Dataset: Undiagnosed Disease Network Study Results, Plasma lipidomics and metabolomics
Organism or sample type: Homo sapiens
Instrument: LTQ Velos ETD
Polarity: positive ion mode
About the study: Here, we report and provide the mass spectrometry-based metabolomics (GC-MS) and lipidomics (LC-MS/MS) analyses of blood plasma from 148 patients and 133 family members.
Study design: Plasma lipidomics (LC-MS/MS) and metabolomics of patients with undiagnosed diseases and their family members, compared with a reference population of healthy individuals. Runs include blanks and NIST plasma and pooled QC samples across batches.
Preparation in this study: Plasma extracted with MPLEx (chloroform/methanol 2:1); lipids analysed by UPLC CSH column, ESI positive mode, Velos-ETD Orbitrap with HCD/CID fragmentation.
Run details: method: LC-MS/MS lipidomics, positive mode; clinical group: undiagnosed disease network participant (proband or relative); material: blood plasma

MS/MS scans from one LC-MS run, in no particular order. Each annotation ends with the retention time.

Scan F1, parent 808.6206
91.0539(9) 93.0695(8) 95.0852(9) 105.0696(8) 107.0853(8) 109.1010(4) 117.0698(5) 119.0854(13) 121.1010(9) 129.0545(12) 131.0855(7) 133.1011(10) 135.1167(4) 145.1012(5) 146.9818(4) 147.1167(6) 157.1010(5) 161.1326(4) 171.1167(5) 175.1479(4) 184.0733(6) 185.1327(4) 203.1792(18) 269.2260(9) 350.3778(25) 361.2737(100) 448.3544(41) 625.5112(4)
Composition C47H87NO7P+; not identified further. Retention 24.1 min.
Peaks:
  91.0539: C7H7+
  93.0695: C7H9+
  95.0852: C7H11+
  105.0696: C8H9+
  107.0853: C8H11+
  117.0698: C9H9+
  119.0854: C9H11+
  121.1010: C9H13+
  129.0545: C6H9O3+
  131.0855: C10H11+
  133.1011: C10H13+
  145.1012: C11H13+
  147.1167: C11H15+
  157.1010: C12H13+
  171.1167: C13H15+
  175.1479: C13H19+
  184.0733: C5H15NO4P+
  203.1792: C15H23+
  269.2260: C20H29+
  350.3778: C24H48N+
  361.2737: C23H37O3+
  448.3544: C24H51NO4P+

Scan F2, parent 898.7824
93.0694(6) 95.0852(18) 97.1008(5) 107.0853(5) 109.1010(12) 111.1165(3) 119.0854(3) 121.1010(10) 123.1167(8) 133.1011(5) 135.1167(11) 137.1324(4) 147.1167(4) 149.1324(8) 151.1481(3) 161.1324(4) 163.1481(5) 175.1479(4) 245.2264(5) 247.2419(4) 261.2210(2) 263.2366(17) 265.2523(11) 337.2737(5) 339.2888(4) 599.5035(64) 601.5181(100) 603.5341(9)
Level 3: TG 54:5 | C57H100O6 | [M+NH4]+. Only the total of carbons and double bonds is known. Retention 27.3 min.
Peaks:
  93.0694: C7H9+
  95.0852: C7H11+
  97.1008: C7H13+
  107.0853: C8H11+
  109.1010: C8H13+
  121.1010: C9H13+
  123.1167: C9H15+
  133.1011: C10H13+
  135.1167: C10H15+
  137.1324: C10H17+
  149.1324: C11H17+
  161.1324: C12H17+
  163.1481: C12H19+
  175.1479: C13H19+
  245.2264: C18H29+
  263.2366: C18H31O+
  265.2523: C18H33O+
  337.2737: C21H37O3+
  339.2888: C21H39O3+
  599.5035: C39H67O4+
  601.5181: C39H69O4+
  603.5341: C39H71O4+

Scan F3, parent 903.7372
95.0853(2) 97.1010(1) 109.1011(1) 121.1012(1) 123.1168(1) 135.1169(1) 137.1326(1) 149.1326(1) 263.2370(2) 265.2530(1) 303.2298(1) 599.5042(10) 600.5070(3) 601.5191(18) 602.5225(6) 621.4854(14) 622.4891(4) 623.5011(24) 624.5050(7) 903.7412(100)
Ion C57H100NaO6+, likely [M+Na]+ of C57H100O6; structure open. Retention 27.3 min.
Peaks:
  95.0853: C7H11+
  109.1011: C8H13+
  121.1012: C9H13+
  135.1169: C10H15+
  263.2370: C18H31O+
  265.2530: C18H33O+
  303.2298: C18H32NaO2+
  599.5042: C39H67O4+
  601.5191: C39H69O4+
  903.7412: C57H100NaO6+ (precursor)

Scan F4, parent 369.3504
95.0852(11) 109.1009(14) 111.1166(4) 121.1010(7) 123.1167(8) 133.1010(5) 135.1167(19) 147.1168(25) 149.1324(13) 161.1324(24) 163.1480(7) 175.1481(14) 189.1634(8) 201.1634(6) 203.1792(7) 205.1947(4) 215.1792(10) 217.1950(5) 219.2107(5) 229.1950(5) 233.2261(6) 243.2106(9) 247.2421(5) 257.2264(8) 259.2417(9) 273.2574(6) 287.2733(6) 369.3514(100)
Composition C27H45+; not identified further. Retention 25.4 min.
Peaks:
  95.0852: C7H11+
  109.1009: C8H13+
  111.1166: C8H15+
  121.1010: C9H13+
  123.1167: C9H15+
  133.1010: C10H13+
  135.1167: C10H15+
  147.1168: C11H15+
  149.1324: C11H17+
  161.1324: C12H17+
  163.1480: C12H19+
  175.1481: C13H19+
  189.1634: C14H21+
  201.1634: C15H21+
  203.1792: C15H23+
  205.1947: C15H25+
  215.1792: C16H23+
  217.1950: C16H25+
  219.2107: C16H27+
  229.1950: C17H25+
  233.2261: C17H29+
  243.2106: C18H27+
  247.2421: C18H31+
  257.2264: C19H29+
  259.2417: C19H31+
  273.2574: C20H33+ (loss of C7H12)
  287.2733: C21H35+ (loss of C6H10)
  369.3514: C27H45+ (precursor)

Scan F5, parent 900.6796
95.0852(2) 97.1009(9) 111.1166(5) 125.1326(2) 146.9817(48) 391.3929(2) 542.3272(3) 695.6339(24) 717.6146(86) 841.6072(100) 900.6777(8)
Ion C52H96NNaO7P+, likely [M+Na]+ of C52H96NO7P; structure open. Retention 24.0 min.
Peaks:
  97.1009: C7H13+
  111.1166: C8H15+
  146.9817: C2H5NaO4P+
  695.6339: C47H83O3+
  841.6072: C49H87NaO7P+ (loss of C3H9N)
  900.6777: C52H96NNaO7P+ (precursor)

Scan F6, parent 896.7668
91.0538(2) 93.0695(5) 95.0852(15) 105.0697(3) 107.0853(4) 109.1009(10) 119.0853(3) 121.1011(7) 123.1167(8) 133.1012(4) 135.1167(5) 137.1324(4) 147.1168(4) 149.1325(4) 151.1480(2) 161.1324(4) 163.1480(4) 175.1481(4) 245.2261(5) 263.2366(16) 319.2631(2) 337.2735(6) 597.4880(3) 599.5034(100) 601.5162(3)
Lipid: TG 54:6 (C57H98O6, [M+NH4]+). Only the total of carbons and double bonds is known. Retention 26.8 min.
Peaks:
  93.0695: C7H9+
  95.0852: C7H11+
  109.1009: C8H13+
  121.1011: C9H13+
  123.1167: C9H15+
  133.1012: C10H13+
  135.1167: C10H15+
  149.1325: C11H17+
  161.1324: C12H17+
  163.1480: C12H19+
  175.1481: C13H19+
  245.2261: C18H29+
  263.2366: C18H31O+
  337.2735: C21H37O3+
  599.5034: C39H67O4+

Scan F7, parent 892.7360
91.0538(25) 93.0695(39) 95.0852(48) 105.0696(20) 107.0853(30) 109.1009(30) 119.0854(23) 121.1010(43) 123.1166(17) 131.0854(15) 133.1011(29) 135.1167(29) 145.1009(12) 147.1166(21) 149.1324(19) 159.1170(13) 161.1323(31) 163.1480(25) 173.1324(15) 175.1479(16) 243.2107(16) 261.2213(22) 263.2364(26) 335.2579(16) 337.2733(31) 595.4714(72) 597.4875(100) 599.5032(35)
Lipid: TG 54:8 (C57H94O6, [M+NH4]+). Sum composition; the individual chains are not resolved. Retention 26.1 min.
Peaks:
  91.0538: C7H7+
  93.0695: C7H9+
  95.0852: C7H11+
  105.0696: C8H9+
  107.0853: C8H11+
  109.1009: C8H13+
  119.0854: C9H11+
  121.1010: C9H13+
  123.1166: C9H15+
  131.0854: C10H11+
  133.1011: C10H13+
  135.1167: C10H15+
  145.1009: C11H13+
  147.1166: C11H15+
  149.1324: C11H17+
  159.1170: C12H15+
  161.1323: C12H17+
  163.1480: C12H19+
  173.1324: C13H17+
  175.1479: C13H19+
  243.2107: C18H27+
  261.2213: C18H29O+
  263.2364: C18H31O+
  335.2579: C21H35O3+
  337.2733: C21H37O3+
  595.4714: C39H63O4+
  597.4875: C39H65O4+
  599.5032: C39H67O4+

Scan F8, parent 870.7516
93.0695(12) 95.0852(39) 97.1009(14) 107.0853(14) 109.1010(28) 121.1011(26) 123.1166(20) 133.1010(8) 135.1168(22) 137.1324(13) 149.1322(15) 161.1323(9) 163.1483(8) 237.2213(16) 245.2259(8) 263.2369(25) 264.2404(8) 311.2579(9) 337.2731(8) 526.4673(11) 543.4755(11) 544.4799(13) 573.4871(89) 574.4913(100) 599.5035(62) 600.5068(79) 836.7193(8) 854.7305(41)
[M+NH4]+ of TG 52:5, C55H96O6 (rule-based lipid annotation). Retention 26.7 min.
Peaks:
  93.0695: C7H9+
  95.0852: C7H11+
  97.1009: C7H13+
  107.0853: C8H11+
  109.1010: C8H13+
  121.1011: C9H13+
  123.1166: C9H15+
  133.1010: C10H13+
  135.1168: C10H15+
  137.1324: C10H17+
  149.1322: C11H17+
  161.1323: C12H17+
  163.1483: C12H19+
  237.2213: C16H29O+
  245.2259: C18H29+
  263.2369: C18H31O+
  311.2579: C19H35O3+
  337.2731: C21H37O3+
  543.4755: C36H63O3+
  573.4871: C37H65O4+
  599.5035: C39H67O4+

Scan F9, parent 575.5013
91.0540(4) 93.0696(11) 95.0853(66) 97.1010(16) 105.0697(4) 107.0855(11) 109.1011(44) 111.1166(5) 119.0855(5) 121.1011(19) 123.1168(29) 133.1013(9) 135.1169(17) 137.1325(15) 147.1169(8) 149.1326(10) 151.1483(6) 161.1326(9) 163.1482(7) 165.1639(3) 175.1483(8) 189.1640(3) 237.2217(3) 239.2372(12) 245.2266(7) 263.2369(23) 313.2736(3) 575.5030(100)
Composition C37H67O4+; not identified further. Retention 27.3 min.
Peaks:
  91.0540: C7H7+
  93.0696: C7H9+
  95.0853: C7H11+
  97.1010: C7H13+
  105.0697: C8H9+
  107.0855: C8H11+
  109.1011: C8H13+
  111.1166: C8H15+
  119.0855: C9H11+
  121.1011: C9H13+
  123.1168: C9H15+
  133.1013: C10H13+
  135.1169: C10H15+
  137.1325: C10H17+
  147.1169: C11H15+
  149.1326: C11H17+
  151.1483: C11H19+
  161.1326: C12H17+
  163.1482: C12H19+
  165.1639: C12H21+
  175.1483: C13H19+
  189.1640: C14H21+
  237.2217: C16H29O+
  239.2372: C16H31O+
  245.2266: C18H29+
  263.2369: C18H31O+
  313.2736: C19H37O3+
  575.5030: C37H67O4+ (precursor)

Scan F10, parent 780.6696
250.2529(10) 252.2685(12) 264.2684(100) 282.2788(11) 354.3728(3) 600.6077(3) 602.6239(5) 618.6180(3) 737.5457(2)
Ion C47H90NO7+, likely [M+H-H2O]+ of C47H91NO8; structure open. Retention 24.0 min.
Peaks:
  250.2529: C17H32N+
  252.2685: C17H34N+
  264.2684: C18H34N+
  282.2788: C18H36NO+
  602.6239: C41H80NO+

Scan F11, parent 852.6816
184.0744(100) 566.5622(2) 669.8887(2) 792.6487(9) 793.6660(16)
ether phosphatidylcholine; PC O-42:4; C50H94NO7P; [M+H]+. Retention 24.2 min.

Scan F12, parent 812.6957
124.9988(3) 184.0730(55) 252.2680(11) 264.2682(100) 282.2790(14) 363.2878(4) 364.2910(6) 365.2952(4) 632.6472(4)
Lipid: HexCer 18:1;O2/24:0 (C48H93NO8, [M+H]+). Double-bond positions are not determined. Retention 24.4 min.
Peaks:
  252.2680: C17H34N+
  264.2682: C18H34N+
  282.2790: C18H36NO+
  363.2878: C23H39O3+

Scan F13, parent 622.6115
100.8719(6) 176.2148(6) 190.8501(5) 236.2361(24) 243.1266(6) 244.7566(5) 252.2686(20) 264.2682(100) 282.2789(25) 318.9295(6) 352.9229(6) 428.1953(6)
Lipid: Cer 18:1;O2/22:0 (C40H79NO3, [M+H]+). Double-bond positions are not determined. Retention 24.5 min.
Peaks:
  236.2361: C16H30N+
  252.2686: C17H34N+
  264.2682: C18H34N+
  282.2789: C18H36NO+

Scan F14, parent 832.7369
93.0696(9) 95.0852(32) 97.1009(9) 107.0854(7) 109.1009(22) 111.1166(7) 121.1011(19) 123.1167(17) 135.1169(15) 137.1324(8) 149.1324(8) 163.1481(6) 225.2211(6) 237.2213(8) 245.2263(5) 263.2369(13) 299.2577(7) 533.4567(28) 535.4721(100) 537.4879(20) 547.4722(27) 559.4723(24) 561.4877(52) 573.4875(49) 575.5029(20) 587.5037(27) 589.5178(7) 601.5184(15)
[M+NH4]+ of TG 49:3, C52H94O6 (rule-based lipid annotation). Sum composition; the individual chains are not resolved. Retention 27.0 min.
Peaks:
  93.0696: C7H9+
  95.0852: C7H11+
  97.1009: C7H13+
  107.0854: C8H11+
  109.1009: C8H13+
  111.1166: C8H15+
  121.1011: C9H13+
  123.1167: C9H15+
  135.1169: C10H15+
  137.1324: C10H17+
  149.1324: C11H17+
  163.1481: C12H19+
  225.2211: C15H29O+
  237.2213: C16H29O+
  245.2263: C18H29+
  263.2369: C18H31O+
  299.2577: C18H35O3+
  533.4567: C34H61O4+
  535.4721: C34H63O4+
  537.4879: C34H65O4+
  547.4722: C35H63O4+
  559.4723: C36H63O4+
  561.4877: C36H65O4+
  573.4875: C37H65O4+
  575.5029: C37H67O4+
  587.5037: C38H67O4+
  589.5178: C38H69O4+
  601.5184: C39H69O4+

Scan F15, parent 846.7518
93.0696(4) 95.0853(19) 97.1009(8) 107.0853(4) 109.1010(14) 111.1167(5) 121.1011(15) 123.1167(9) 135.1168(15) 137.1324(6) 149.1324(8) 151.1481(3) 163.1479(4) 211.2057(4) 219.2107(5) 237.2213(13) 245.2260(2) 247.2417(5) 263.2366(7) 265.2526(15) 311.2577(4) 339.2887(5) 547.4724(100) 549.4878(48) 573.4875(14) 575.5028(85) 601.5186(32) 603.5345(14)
Level 3: TG 50:3 | C53H96O6 | [M+NH4]+. Retention 27.1 min.
Peaks:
  95.0853: C7H11+
  97.1009: C7H13+
  109.1010: C8H13+
  111.1167: C8H15+
  121.1011: C9H13+
  123.1167: C9H15+
  135.1168: C10H15+
  137.1324: C10H17+
  149.1324: C11H17+
  211.2057: C14H27O+
  219.2107: C16H27+
  237.2213: C16H29O+
  247.2417: C18H31+
  263.2366: C18H31O+
  265.2526: C18H33O+
  339.2887: C21H39O3+
  547.4724: C35H63O4+
  549.4878: C35H65O4+
  573.4875: C37H65O4+
  575.5028: C37H67O4+
  601.5186: C39H69O4+
  603.5345: C39H71O4+

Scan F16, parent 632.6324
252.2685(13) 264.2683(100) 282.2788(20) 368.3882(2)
Fragments are those of a ceramide. Mass fits Cer 18:1;O2/24:0, C42H83NO3, as [M+H-H2O]+. Retention 25.3 min.
Peaks:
  252.2685: C17H34N+
  264.2683: C18H34N+
  282.2788: C18H36NO+

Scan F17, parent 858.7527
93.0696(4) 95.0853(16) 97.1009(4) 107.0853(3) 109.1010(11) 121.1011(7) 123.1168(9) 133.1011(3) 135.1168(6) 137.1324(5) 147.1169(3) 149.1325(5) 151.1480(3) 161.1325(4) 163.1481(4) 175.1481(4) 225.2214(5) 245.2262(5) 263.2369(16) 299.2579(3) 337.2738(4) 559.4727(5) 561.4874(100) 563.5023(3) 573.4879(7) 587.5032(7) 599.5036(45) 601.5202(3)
triacylglycerol; TG 51:4; C54H96O6; [M+NH4]+. Only the total of carbons and double bonds is known. Retention 27.0 min.
Peaks:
  93.0696: C7H9+
  95.0853: C7H11+
  109.1010: C8H13+
  121.1011: C9H13+
  123.1168: C9H15+
  135.1168: C10H15+
  137.1324: C10H17+
  149.1325: C11H17+
  161.1325: C12H17+
  225.2214: C15H29O+
  245.2262: C18H29+
  263.2369: C18H31O+
  559.4727: C36H63O4+
  561.4874: C36H65O4+
  573.4879: C37H65O4+
  587.5032: C38H67O4+
  599.5036: C39H67O4+

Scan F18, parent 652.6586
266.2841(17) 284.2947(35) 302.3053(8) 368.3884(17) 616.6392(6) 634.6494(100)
Lipid Cer 42:0;O2 (C42H85NO3, [M+H]+), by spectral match. Sum composition; the individual chains are not resolved. Retention 25.5 min.
Peaks:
  266.2841: C18H36N+
  284.2947: C18H38NO+
  302.3053: C18H40NO2+
  368.3884: C24H50NO+
  616.6392: C42H82NO+ (loss of 2 H2O)
  634.6494: C42H84NO2+ (loss of H2O)

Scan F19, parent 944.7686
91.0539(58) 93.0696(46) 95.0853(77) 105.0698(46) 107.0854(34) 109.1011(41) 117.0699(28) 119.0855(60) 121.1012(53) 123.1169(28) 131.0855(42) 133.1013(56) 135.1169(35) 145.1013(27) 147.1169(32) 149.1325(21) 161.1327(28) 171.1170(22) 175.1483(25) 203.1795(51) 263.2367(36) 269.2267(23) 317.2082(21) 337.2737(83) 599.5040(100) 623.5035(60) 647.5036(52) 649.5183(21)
triacylglycerol; TG 58:10; C61H98O6; [M+NH4]+. Only the total of carbons and double bonds is known. Retention 26.5 min.
Peaks:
  91.0539: C7H7+
  93.0696: C7H9+
  95.0853: C7H11+
  105.0698: C8H9+
  107.0854: C8H11+
  109.1011: C8H13+
  117.0699: C9H9+
  119.0855: C9H11+
  121.1012: C9H13+
  123.1169: C9H15+
  131.0855: C10H11+
  133.1013: C10H13+
  135.1169: C10H15+
  145.1013: C11H13+
  147.1169: C11H15+
  149.1325: C11H17+
  161.1327: C12H17+
  171.1170: C13H15+
  175.1483: C13H19+
  203.1795: C15H23+
  263.2367: C18H31O+
  269.2267: C20H29+
  337.2737: C21H37O3+
  599.5040: C39H67O4+
  623.5035: C41H67O4+
  647.5036: C43H67O4+
  649.5183: C43H69O4+

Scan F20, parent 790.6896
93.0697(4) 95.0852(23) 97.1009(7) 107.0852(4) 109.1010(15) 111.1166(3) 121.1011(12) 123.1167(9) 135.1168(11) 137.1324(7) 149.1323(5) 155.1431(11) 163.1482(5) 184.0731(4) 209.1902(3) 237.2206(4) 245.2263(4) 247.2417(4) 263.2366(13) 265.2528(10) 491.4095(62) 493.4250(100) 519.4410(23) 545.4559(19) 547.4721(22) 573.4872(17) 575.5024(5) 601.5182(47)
Level 3: TG 46:3 | C49H88O6 | [M+NH4]+. Retention 26.1 min.
Peaks:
  93.0697: C7H9+
  95.0852: C7H11+
  97.1009: C7H13+
  107.0852: C8H11+
  109.1010: C8H13+
  121.1011: C9H13+
  123.1167: C9H15+
  135.1168: C10H15+
  137.1324: C10H17+
  149.1323: C11H17+
  155.1431: C10H19O+
  163.1482: C12H19+
  245.2263: C18H29+
  263.2366: C18H31O+
  265.2528: C18H33O+
  491.4095: C31H55O4+
  493.4250: C31H57O4+
  519.4410: C33H59O4+
  545.4559: C35H61O4+
  547.4721: C35H63O4+
  573.4872: C37H65O4+
  575.5024: C37H67O4+
  601.5182: C39H69O4+

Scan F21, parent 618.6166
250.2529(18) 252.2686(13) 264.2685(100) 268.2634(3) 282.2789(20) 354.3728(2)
[M+H-H2O]+ of Cer 18:1;O2/23:0, C41H81NO3 (rule-based lipid annotation). Double-bond positions are not determined. Retention 24.9 min.
Peaks:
  250.2529: C17H32N+
  252.2686: C17H34N+
  264.2685: C18H34N+
  282.2789: C18H36NO+

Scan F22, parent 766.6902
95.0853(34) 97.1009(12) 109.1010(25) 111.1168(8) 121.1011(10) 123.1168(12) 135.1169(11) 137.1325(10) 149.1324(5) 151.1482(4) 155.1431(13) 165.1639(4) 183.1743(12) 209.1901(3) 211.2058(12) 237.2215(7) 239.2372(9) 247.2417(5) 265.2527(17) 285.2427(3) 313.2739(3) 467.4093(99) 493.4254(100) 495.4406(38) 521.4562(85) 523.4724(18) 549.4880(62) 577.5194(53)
[M+NH4]+ of TG 44:1, C47H88O6 (rule-based lipid annotation). Only the total of carbons and double bonds is known. Retention 26.6 min.
Peaks:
  95.0853: C7H11+
  97.1009: C7H13+
  109.1010: C8H13+
  111.1168: C8H15+
  121.1011: C9H13+
  123.1168: C9H15+
  135.1169: C10H15+
  137.1325: C10H17+
  149.1324: C11H17+
  155.1431: C10H19O+
  183.1743: C12H23O+
  211.2058: C14H27O+
  237.2215: C16H29O+
  239.2372: C16H31O+
  247.2417: C18H31+
  265.2527: C18H33O+
  467.4093: C29H55O4+
  493.4254: C31H57O4+
  495.4406: C31H59O4+
  521.4562: C33H61O4+
  523.4724: C33H63O4+
  549.4880: C35H65O4+
  577.5194: C37H69O4+
